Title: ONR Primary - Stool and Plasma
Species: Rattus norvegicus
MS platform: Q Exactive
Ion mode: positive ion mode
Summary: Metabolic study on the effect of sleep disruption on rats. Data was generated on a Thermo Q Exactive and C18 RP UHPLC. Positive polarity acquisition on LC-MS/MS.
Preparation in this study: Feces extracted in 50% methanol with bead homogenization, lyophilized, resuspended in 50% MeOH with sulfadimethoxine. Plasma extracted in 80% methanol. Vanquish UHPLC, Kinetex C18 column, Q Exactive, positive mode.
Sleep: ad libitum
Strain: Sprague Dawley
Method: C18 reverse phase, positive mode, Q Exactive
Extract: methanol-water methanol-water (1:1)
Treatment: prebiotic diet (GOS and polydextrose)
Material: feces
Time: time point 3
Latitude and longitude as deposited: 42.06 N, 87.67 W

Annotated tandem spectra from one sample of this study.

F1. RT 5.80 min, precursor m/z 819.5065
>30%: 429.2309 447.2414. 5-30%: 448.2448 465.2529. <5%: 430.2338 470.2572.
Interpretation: Not annotated.

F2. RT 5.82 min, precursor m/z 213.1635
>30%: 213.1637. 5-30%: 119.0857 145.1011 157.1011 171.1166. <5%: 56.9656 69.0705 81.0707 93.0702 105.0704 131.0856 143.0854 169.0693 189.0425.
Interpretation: Ion formula C16H21+; adduct and structure open. Possibly formed in the source. Estimated probability 1.00.
Peak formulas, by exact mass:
- m/z 213.1637 precursor
- m/z 171.1166 C13H15+ loss of C3H6
- m/z 157.1011 C12H13+ loss of C4H8
- m/z 145.1011 C11H13+ loss of C5H8
- m/z 143.0854 C11H11+ loss of C5H10
- m/z 131.0856 C10H11+ loss of C6H10
- m/z 119.0857 C9H11+ loss of C7H10
- m/z 105.0704 C8H9+ loss of C8H12
- m/z 93.0702 C7H9+ loss of C9H12
- m/z 81.0707 C6H9+ loss of C10H12
- m/z 69.0705 C5H9+ loss of C11H12

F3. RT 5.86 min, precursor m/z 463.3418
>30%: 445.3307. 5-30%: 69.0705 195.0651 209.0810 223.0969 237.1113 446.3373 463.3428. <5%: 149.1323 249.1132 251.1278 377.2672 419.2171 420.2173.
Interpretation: Tentative composition C28H47O5+. Estimated probability 0.66.
Peak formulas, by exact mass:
- m/z 463.3428 precursor
- m/z 445.3307 C28H45O4+ loss of H2O
- m/z 251.1278 C14H19O4+
- m/z 249.1132 C14H17O4+
- m/z 223.0969 C12H15O4+
- m/z 209.0810 C11H13O4+
- m/z 195.0651 C10H11O4+
- m/z 69.0705 C5H9+

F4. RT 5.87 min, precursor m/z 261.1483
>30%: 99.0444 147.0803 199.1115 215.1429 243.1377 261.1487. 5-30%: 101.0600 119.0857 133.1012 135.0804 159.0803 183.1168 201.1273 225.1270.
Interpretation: Ion C16H21O3+, likely [M+H]+ of C16H20O3; structure open. Estimated probability 0.81.
Peak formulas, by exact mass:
- m/z 261.1487 precursor
- m/z 243.1377 C16H19O2+ loss of H2O
- m/z 225.1270 C16H17O+ loss of 2 H2O
- m/z 215.1429 C15H19O+ loss of CH2O2
- m/z 201.1273 C14H17O+ loss of C2H4O2
- m/z 199.1115 C14H15O+ loss of C2H6O2
- m/z 183.1168 C14H15+ loss of C2H6O3
- m/z 159.0803 C11H11O+ loss of C5H10O2
- m/z 147.0803 C10H11O+ loss of C6H10O2
- m/z 135.0804 C9H11O+ loss of C7H10O2
- m/z 133.1012 C10H13+ loss of C6H8O3
- m/z 119.0857 C9H11+ loss of C7H10O3
- m/z 101.0600 C5H9O2+ loss of C11H12O
- m/z 99.0444 C5H7O2+ loss of C11H14O
Chance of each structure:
- CC(O)C=CC1C=CC(=O)C1=CCCCCCC(=O)O as [M+H-H2O]+: 0.06
- CC=CCC1C=CC(=O)C1=CCC1CCCC(=O)O1 as [M+H]+: 0.05
- something else: 0.89

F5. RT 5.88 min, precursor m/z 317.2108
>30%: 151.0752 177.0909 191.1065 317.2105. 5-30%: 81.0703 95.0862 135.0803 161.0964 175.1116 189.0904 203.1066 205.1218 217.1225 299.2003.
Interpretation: Ion formula C20H29O3+; adduct and structure open. Estimated probability 1.00.
Peak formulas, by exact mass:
- m/z 317.2105 precursor
- m/z 299.2003 C20H27O2+ loss of H2O
- m/z 217.1225 C14H17O2+ loss of C6H12O
- m/z 205.1218 C13H17O2+ loss of C7H12O
- m/z 203.1066 C13H15O2+ loss of C7H14O
- m/z 191.1065 C12H15O2+ loss of C8H14O
- m/z 189.0904 C12H13O2+ loss of C8H16O
- m/z 177.0909 C11H13O2+ loss of C9H16O
- m/z 175.1116 C12H15O+ loss of C8H14O2
- m/z 161.0964 C11H13O+ loss of C9H16O2
- m/z 151.0752 C9H11O2+ loss of C11H18O
- m/z 135.0803 C9H11O+ loss of C11H18O2
- m/z 95.0862 C7H11+
- m/z 81.0703 C6H9+

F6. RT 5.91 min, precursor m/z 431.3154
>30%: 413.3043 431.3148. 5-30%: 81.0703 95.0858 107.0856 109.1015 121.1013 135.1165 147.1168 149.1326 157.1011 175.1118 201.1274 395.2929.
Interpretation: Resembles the [M+H]+ spectrum of 9-acetyl-17-hydroxy-10,14-dimethyl-20-oxahexacyclo[11.9.0.0<2,10>.0<4,9>.0<14, 19>.0<19,21>]docosane (CC(=O)C12CCCCC1CC1C3CC4OC45CC(O)CCC5(C)C3CCC12C, m/z 387.2894); the precursor differs by +C2H4O. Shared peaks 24, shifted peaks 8. Likely C27H42O4, observed as [M+H]+. The formula is firmer than the structure.
Peak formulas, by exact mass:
- m/z 431.3148 precursor
- m/z 413.3043 C27H41O3+ loss of H2O
- m/z 201.1274 C14H17O+
- m/z 175.1118 C12H15O+
- m/z 157.1011 C12H13+
- m/z 149.1326 C11H17+
- m/z 147.1168 C11H15+
- m/z 135.1165 C10H15+
- m/z 121.1013 C9H13+
- m/z 109.1015 C8H13+
- m/z 107.0856 C8H11+
- m/z 95.0858 C7H11+
- m/z 81.0703 C6H9+

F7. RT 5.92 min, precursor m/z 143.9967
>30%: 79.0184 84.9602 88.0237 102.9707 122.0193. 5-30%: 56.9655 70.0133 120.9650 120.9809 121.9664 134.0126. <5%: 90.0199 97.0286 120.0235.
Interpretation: Unassigned.

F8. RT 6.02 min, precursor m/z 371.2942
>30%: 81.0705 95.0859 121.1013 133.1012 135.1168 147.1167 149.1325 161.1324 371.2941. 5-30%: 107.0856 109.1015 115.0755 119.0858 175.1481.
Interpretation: Ion formula C25H39O2+; adduct and structure open. Likely class: Steroids and steroid derivatives. Estimated probability 1.00.
Peak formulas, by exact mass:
- m/z 371.2941 precursor
- m/z 175.1481 C13H19+ loss of C12H20O2
- m/z 161.1324 C12H17+
- m/z 149.1325 C11H17+
- m/z 147.1167 C11H15+
- m/z 135.1168 C10H15+
- m/z 133.1012 C10H13+
- m/z 121.1013 C9H13+
- m/z 119.0858 C9H11+
- m/z 115.0755 C6H11O2+
- m/z 109.1015 C8H13+
- m/z 107.0856 C8H11+
- m/z 95.0859 C7H11+
- m/z 81.0705 C6H9+

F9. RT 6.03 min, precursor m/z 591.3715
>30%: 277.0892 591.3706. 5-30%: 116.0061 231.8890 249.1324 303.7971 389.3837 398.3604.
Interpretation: No annotation.

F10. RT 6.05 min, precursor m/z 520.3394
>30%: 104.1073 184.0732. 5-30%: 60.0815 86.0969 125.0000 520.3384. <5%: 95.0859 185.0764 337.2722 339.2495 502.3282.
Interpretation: lysophosphatidylcholine; LPC 18:2; C26H50NO7P; [M+H]+.
Peak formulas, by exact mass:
- m/z 520.3384 precursor
- m/z 502.3282 C26H49NO6P+ loss of H2O
- m/z 184.0732 C5H15NO4P+
- m/z 125.0000 C2H6O4P+
- m/z 104.1073 C5H14NO+
- m/z 86.0969 C5H12N+
- m/z 60.0815 C3H10N+

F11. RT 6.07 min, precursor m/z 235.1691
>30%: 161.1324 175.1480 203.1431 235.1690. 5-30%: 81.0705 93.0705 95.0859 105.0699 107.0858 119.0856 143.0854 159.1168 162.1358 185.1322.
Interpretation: Ion formula C15H23O2+; adduct and structure open. Estimated probability 1.00.
Peak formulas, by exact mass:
- m/z 235.1690 precursor
- m/z 203.1431 C14H19O+ loss of CH4O
- m/z 185.1322 C14H17+ loss of CH6O2
- m/z 175.1480 C13H19+ loss of C2H4O2
- m/z 161.1324 C12H17+ loss of C3H6O2
- m/z 159.1168 C12H15+ loss of C3H8O2
- m/z 119.0856 C9H11+ loss of C6H12O2
- m/z 107.0858 C8H11+ loss of C7H12O2
- m/z 105.0699 C8H9+ loss of C7H14O2
- m/z 95.0859 C7H11+ loss of C8H12O2
- m/z 93.0705 C7H9+ loss of C8H14O2
- m/z 81.0705 C6H9+ loss of C9H14O2

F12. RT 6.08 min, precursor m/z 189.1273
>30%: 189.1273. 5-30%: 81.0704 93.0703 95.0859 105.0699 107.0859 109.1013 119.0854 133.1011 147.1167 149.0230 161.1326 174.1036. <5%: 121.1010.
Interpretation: Ion formula C13H17O+; adduct and structure open. Estimated probability 0.99.
Peak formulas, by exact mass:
- m/z 189.1273 precursor
- m/z 174.1036 C12H14O+•
- m/z 161.1326 C12H17+ loss of CO
- m/z 147.1167 C11H15+ loss of C2H2O
- m/z 133.1011 C10H13+ loss of C3H4O
- m/z 121.1010 C9H13+ loss of C4H4O
- m/z 119.0854 C9H11+ loss of C4H6O
- m/z 109.1013 C8H13+ loss of C5H4O
- m/z 107.0859 C8H11+ loss of C5H6O
- m/z 105.0699 C8H9+ loss of C5H8O
- m/z 95.0859 C7H11+ loss of C6H6O
- m/z 93.0703 C7H9+ loss of C6H8O
- m/z 81.0704 C6H9+ loss of C7H8O

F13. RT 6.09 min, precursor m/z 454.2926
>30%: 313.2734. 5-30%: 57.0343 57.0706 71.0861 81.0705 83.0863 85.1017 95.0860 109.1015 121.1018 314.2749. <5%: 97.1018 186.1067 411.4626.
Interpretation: Lipid: LPE 16:0 (C21H44NO7P, [M+H]+).
Peak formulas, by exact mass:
- m/z 313.2734 C19H37O3+ loss of C2H8NO4P
- m/z 121.1018 C9H13+
- m/z 109.1015 C8H13+
- m/z 97.1018 C7H13+
- m/z 95.0860 C7H11+
- m/z 85.1017 C6H13+
- m/z 83.0863 C6H11+
- m/z 81.0705 C6H9+
- m/z 71.0861 C5H11+
- m/z 57.0706 C4H9+
- m/z 57.0343 C3H5O+

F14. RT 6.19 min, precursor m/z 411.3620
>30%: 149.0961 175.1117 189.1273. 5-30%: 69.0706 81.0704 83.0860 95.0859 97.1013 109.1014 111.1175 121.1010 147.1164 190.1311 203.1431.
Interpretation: Ion formula C29H47O+; adduct and structure open. Likely class: Prenol lipids. Estimated probability 0.99.
Peak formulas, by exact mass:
- m/z 203.1431 C14H19O+
- m/z 189.1273 C13H17O+
- m/z 175.1117 C12H15O+
- m/z 149.0961 C10H13O+
- m/z 147.1164 C11H15+
- m/z 121.1010 C9H13+
- m/z 111.1175 C8H15+
- m/z 109.1014 C8H13+
- m/z 97.1013 C7H13+
- m/z 95.0859 C7H11+
- m/z 83.0860 C6H11+
- m/z 81.0704 C6H9+
- m/z 69.0706 C5H9+

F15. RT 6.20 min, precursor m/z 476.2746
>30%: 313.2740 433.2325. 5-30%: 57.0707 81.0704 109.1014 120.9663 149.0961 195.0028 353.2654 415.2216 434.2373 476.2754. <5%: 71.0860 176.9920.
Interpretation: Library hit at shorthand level: LPE 16:0 | C21H44NO7P | [M+Na]+. Compound class: lysophosphatidylethanolamine.
Peak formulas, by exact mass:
- m/z 476.2754 precursor
- m/z 433.2325 C19H39NaO7P+ loss of C2H5N
- m/z 415.2216 C19H37NaO6P+ loss of C2H7NO
- m/z 313.2740 C19H37O3+ loss of C2H7NNaO4P
- m/z 195.0028 C3H9NaO6P+
- m/z 176.9920 C3H7NaO5P+
- m/z 109.1014 C8H13+
- m/z 81.0704 C6H9+
- m/z 71.0860 C5H11+
- m/z 57.0707 C4H9+

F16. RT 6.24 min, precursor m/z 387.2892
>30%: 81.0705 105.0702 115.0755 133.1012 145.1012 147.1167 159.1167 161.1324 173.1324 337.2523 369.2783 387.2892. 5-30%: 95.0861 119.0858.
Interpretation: Ion formula C25H39O3+; adduct and structure open. Likely class: Steroids and steroid derivatives. Estimated probability 1.00.
Peak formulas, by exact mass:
- m/z 387.2892 precursor
- m/z 369.2783 C25H37O2+ loss of H2O
- m/z 337.2523 C24H33O+ loss of CH6O2
- m/z 173.1324 C13H17+
- m/z 161.1324 C12H17+
- m/z 159.1167 C12H15+
- m/z 147.1167 C11H15+
- m/z 145.1012 C11H13+
- m/z 133.1012 C10H13+
- m/z 119.0858 C9H11+
- m/z 115.0755 C6H11O2+
- m/z 105.0702 C8H9+
- m/z 95.0861 C7H11+
- m/z 81.0705 C6H9+

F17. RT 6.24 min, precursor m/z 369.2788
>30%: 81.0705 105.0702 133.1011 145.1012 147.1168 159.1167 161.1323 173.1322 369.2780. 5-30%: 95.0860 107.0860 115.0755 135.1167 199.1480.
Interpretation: Ion formula C25H37O2+; adduct and structure open. Likely class: Steroids and steroid derivatives. Estimated probability 1.00.
Peak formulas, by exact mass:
- m/z 369.2780 precursor
- m/z 199.1480 C15H19+ loss of C10H18O2
- m/z 173.1322 C13H17+ loss of C12H20O2
- m/z 161.1323 C12H17+
- m/z 159.1167 C12H15+
- m/z 147.1168 C11H15+
- m/z 145.1012 C11H13+
- m/z 135.1167 C10H15+
- m/z 133.1011 C10H13+
- m/z 115.0755 C6H11O2+
- m/z 107.0860 C8H11+
- m/z 105.0702 C8H9+
- m/z 95.0860 C7H11+
- m/z 81.0705 C6H9+

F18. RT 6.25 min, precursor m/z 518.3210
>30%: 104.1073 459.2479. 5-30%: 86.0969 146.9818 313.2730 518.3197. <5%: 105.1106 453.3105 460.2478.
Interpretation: Lipid LPC 16:0 (C24H50NO7P, [M+Na]+), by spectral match. Belongs to lysophosphatidylcholine.
Peak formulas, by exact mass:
- m/z 518.3197 precursor
- m/z 459.2479 C21H41NaO7P+ loss of C3H9N
- m/z 313.2730 C19H37O3+
- m/z 146.9818 C2H5NaO4P+
- m/z 104.1073 C5H14NO+
- m/z 86.0969 C5H12N+

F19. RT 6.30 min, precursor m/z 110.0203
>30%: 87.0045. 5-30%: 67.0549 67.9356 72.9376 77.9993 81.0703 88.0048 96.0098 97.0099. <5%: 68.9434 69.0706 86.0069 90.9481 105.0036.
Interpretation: No confident match or formula.

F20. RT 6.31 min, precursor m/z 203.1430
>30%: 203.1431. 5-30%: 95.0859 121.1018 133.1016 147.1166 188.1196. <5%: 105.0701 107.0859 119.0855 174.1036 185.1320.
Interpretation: Ion formula C14H19O+; adduct and structure open. Estimated probability 1.00.
Peak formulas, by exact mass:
- m/z 203.1431 precursor
- m/z 188.1196 C13H16O+•
- m/z 185.1320 C14H17+ loss of H2O
- m/z 174.1036 C12H14O+•
- m/z 147.1166 C11H15+ loss of C3H4O
- m/z 133.1016 C10H13+ loss of C4H6O
- m/z 121.1018 C9H13+ loss of C5H6O
- m/z 119.0855 C9H11+ loss of C5H8O
- m/z 107.0859 C8H11+ loss of C6H8O
- m/z 105.0701 C8H9+ loss of C6H10O
- m/z 95.0859 C7H11+ loss of C7H8O

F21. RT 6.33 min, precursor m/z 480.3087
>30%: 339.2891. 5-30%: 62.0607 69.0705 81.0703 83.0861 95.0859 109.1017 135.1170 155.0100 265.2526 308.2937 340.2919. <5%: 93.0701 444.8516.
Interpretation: Lipid: LPE 18:1 (C23H46NO7P, [M+H]+).
Peak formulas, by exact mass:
- m/z 339.2891 C21H39O3+ loss of C2H8NO4P
- m/z 265.2526 C18H33O+
- m/z 155.0100 C3H8O5P+
- m/z 135.1170 C10H15+
- m/z 109.1017 C8H13+
- m/z 95.0859 C7H11+
- m/z 93.0701 C7H9+
- m/z 83.0861 C6H11+
- m/z 81.0703 C6H9+
- m/z 69.0705 C5H9+
- m/z 62.0607 C2H8NO+

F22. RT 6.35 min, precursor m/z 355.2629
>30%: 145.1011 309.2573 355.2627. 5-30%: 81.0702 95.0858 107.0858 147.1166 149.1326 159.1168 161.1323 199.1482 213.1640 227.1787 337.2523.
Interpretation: Putatively 12-Ketolithocholic acid (C24H38O4, [M+H-2H2O]+): CC(CCC(=O)O)C1CCC2C3CCC4CC(O)CCC4(C)C3CC(=O)C12C Alternative with the same formula: CC(C=CC(=O)O)C1CCC2C3CCC4CC(O)CCC4(C)C3CC(O)C12C. Class: Steroids and steroid derivatives.
Peak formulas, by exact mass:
- m/z 355.2627 precursor
- m/z 337.2523 C24H33O+ loss of H2O
- m/z 309.2573 C23H33+ loss of CH2O2
- m/z 227.1787 C17H23+ loss of C7H12O2
- m/z 213.1640 C16H21+ loss of C8H14O2
- m/z 199.1482 C15H19+ loss of C9H16O2
- m/z 161.1323 C12H17+ loss of C12H18O2
- m/z 159.1168 C12H15+ loss of C12H20O2
- m/z 149.1326 C11H17+
- m/z 147.1166 C11H15+
- m/z 145.1011 C11H13+
- m/z 107.0858 C8H11+
- m/z 95.0858 C7H11+

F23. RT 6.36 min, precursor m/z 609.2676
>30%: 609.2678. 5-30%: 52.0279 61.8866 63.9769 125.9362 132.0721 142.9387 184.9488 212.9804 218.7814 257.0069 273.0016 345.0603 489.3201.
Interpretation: No confident match or formula.

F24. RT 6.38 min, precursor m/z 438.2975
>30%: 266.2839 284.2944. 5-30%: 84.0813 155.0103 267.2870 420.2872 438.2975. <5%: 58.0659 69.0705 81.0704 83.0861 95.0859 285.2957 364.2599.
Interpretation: Lipid LPE O-16:1 (C21H44NO6P, [M+H]+), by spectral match. (ether lysophosphatidylethanolamine).
Peak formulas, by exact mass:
- m/z 438.2975 precursor
- m/z 420.2872 C21H43NO5P+ loss of H2O
- m/z 284.2944 C18H38NO+ loss of C3H7O5P
- m/z 266.2839 C18H36N+ loss of C3H9O6P
- m/z 155.0103 C3H8O5P+
- m/z 95.0859 C7H11+
- m/z 84.0813 C5H10N+
- m/z 83.0861 C6H11+
- m/z 81.0704 C6H9+

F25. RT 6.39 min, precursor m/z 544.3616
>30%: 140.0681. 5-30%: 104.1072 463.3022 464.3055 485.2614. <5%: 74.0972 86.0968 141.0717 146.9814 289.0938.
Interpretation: No annotation.

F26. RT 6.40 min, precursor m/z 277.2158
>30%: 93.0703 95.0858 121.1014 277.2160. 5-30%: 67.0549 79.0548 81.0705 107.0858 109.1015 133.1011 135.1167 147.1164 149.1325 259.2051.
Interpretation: Ion formula C18H29O2+; adduct and structure open. Estimated probability 1.00.
Peak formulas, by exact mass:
- m/z 277.2160 precursor
- m/z 259.2051 C18H27O+ loss of H2O
- m/z 149.1325 C11H17+ loss of C7H12O2
- m/z 147.1164 C11H15+ loss of C7H14O2
- m/z 135.1167 C10H15+ loss of C8H14O2
- m/z 133.1011 C10H13+ loss of C8H16O2
- m/z 121.1014 C9H13+ loss of C9H16O2
- m/z 109.1015 C8H13+ loss of C10H16O2
- m/z 107.0858 C8H11+ loss of C10H18O2
- m/z 95.0858 C7H11+ loss of C11H18O2
- m/z 93.0703 C7H9+ loss of C11H20O2
- m/z 81.0705 C6H9+ loss of C12H20O2
- m/z 79.0548 C6H7+ loss of C12H22O2
- m/z 67.0549 C5H7+

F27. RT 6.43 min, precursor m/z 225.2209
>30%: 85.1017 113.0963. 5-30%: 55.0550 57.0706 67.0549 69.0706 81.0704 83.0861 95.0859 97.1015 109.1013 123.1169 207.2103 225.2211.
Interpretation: Ion formula C15H29O+; adduct and structure open. Estimated probability 0.99.
Peak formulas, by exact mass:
- m/z 225.2211 precursor
- m/z 207.2103 C15H27+ loss of H2O
- m/z 123.1169 C9H15+ loss of C6H14O
- m/z 113.0963 C7H13O+ loss of C8H16
- m/z 109.1013 C8H13+ loss of C7H16O
- m/z 97.1015 C7H13+ loss of C8H16O
- m/z 95.0859 C7H11+ loss of C8H18O
- m/z 85.1017 C6H13+ loss of C9H16O
- m/z 83.0861 C6H11+ loss of C9H18O
- m/z 81.0704 C6H9+ loss of C9H20O
- m/z 69.0706 C5H9+ loss of C10H20O
- m/z 67.0549 C5H7+ loss of C10H22O
- m/z 57.0706 C4H9+ loss of C11H20O
- m/z 55.0550 C4H7+ loss of C11H22O

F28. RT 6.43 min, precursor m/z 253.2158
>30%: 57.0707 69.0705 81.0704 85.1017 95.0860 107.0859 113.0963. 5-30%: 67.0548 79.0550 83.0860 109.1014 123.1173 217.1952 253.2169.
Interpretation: Ion formula C16H29O2+; adduct and structure open. Likely class: Fatty Acyls. Estimated probability 1.00.
Peak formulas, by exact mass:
- m/z 253.2169 precursor
- m/z 217.1952 C16H25+ loss of 2 H2O
- m/z 123.1173 C9H15+ loss of C7H14O2
- m/z 113.0963 C7H13O+ loss of C9H16O
- m/z 109.1014 C8H13+ loss of C8H16O2
- m/z 107.0859 C8H11+ loss of C8H18O2
- m/z 95.0860 C7H11+ loss of C9H18O2
- m/z 85.1017 C6H13+ loss of C10H16O2
- m/z 83.0860 C6H11+ loss of C10H18O2
- m/z 81.0704 C6H9+ loss of C10H20O2
- m/z 79.0550 C6H7+ loss of C10H22O2
- m/z 69.0705 C5H9+ loss of C11H20O2
- m/z 67.0548 C5H7+ loss of C11H22O2
- m/z 57.0707 C4H9+ loss of C12H20O2
Chance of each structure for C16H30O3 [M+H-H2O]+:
- 10-keto palmitic acid, CCCCCCC(=O)CCCCCCCCC(=O)O: 0.35
- something else: 0.65

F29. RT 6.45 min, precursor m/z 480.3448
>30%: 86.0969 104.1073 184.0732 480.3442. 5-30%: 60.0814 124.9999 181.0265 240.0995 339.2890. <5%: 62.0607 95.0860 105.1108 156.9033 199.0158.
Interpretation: Ion C24H51NO6P+, likely [M+H]+ of C24H50NO6P; structure open. Likely class: Glycerophospholipids. Estimated probability 0.96.
Peak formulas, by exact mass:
- m/z 480.3442 precursor
- m/z 339.2890 C21H39O3+ loss of C3H12NO3P
- m/z 240.0995 C8H19NO5P+
- m/z 184.0732 C5H15NO4P+
- m/z 181.0265 C5H10O5P+
- m/z 124.9999 C2H6O4P+
- m/z 104.1073 C5H14NO+
- m/z 86.0969 C5H12N+
- m/z 60.0814 C3H10N+

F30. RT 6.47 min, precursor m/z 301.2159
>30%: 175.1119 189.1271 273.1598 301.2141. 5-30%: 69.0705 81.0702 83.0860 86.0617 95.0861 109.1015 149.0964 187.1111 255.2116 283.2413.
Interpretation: Ion formula C20H29O2+; adduct and structure open. Estimated probability 0.97.
Peak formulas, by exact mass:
- m/z 301.2141 precursor
- m/z 255.2116 C19H27+ loss of CH2O2
- m/z 189.1271 C13H17O+ loss of C7H12O
- m/z 187.1111 C13H15O+ loss of C7H14O
- m/z 175.1119 C12H15O+ loss of C8H14O
- m/z 149.0964 C10H13O+ loss of C10H16O
- m/z 109.1015 C8H13+ loss of C12H16O2
- m/z 95.0861 C7H11+
- m/z 83.0860 C6H11+
- m/z 81.0702 C6H9+
- m/z 69.0705 C5H9+
Chance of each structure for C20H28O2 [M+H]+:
- CC12CCC(=O)C=C1CCC1C2=CCC2(C)C1CCC2(C)O: 0.49
- COC1=CC2=CCC3C(=CCC4(C)C(O)CCC34)C2(C)CC1: 0.04
- something else: 0.47
